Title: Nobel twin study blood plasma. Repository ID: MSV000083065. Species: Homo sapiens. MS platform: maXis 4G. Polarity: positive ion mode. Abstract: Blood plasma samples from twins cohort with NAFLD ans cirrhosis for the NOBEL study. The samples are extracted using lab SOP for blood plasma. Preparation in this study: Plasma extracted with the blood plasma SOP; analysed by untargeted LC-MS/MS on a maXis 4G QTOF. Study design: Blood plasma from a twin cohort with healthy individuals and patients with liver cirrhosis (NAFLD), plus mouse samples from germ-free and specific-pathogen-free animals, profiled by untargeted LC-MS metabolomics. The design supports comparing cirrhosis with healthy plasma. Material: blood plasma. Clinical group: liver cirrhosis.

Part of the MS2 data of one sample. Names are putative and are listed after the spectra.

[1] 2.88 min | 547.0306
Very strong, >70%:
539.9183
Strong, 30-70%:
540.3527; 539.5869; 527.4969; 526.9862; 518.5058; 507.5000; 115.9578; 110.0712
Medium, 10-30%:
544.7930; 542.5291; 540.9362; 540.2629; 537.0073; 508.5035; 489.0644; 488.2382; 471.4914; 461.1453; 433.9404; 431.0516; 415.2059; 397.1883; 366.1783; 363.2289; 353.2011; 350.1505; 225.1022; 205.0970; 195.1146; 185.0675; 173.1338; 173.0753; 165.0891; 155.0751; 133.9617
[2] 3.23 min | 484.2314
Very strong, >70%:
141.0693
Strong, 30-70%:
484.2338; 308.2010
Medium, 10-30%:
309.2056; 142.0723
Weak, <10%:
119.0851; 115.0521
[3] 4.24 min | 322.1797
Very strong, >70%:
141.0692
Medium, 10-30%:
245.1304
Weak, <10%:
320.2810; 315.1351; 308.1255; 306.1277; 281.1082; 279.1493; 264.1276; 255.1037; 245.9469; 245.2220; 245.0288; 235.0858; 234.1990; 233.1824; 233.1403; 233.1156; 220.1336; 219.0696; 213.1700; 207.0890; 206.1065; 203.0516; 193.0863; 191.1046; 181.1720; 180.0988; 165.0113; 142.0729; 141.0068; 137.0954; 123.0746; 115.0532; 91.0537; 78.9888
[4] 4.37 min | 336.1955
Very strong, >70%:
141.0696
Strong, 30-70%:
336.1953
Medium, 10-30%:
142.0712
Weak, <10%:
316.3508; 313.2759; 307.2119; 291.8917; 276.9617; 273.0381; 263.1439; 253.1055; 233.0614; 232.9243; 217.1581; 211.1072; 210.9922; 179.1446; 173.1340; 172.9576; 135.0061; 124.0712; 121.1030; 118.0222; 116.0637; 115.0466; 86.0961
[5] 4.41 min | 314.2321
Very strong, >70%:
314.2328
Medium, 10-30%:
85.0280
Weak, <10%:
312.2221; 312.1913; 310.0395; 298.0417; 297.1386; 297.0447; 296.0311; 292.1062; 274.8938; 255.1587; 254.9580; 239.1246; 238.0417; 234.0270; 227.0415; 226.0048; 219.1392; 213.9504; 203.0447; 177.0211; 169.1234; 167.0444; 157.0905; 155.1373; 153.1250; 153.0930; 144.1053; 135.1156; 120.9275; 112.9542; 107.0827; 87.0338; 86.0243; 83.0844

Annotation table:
1 (547.0306): Unassigned.
2 (484.2314): Composition C27H34NO7+; not identified further. Confidence 0.93.
Peak formulas, by exact mass: 484.2338 precursor; 141.0693 C11H9+
3 (322.1797): Composition C21H24NO2+; not identified further. Class: Naphthalenes. Confidence 0.99.
Peak formulas, by exact mass: 141.0692 C11H9+ (C10H15NO2 lost); 137.0954 C9H13O+ (C12H11NO lost); 115.0532 C9H7+; 91.0537 C7H7+
4 (336.1955): Composition C22H26NO2+; not identified further. Class: Naphthalenes. Confidence 0.94.
Peak formulas, by exact mass: 336.1953 precursor; 141.0696 C11H9+ (C11H17NO2 lost)
5 (314.2321): Composition C17H32NO4+; not identified further. Class: Fatty Acyls. Confidence 0.97.
Peak formulas, by exact mass: 314.2328 precursor; 255.1587 C14H23O4+ (C3H9N lost); 135.1156 C10H15+ (C7H17NO4 lost); 86.0243 C3H4NO2+; 85.0280 C4H5O2+; 83.0844 C6H11+
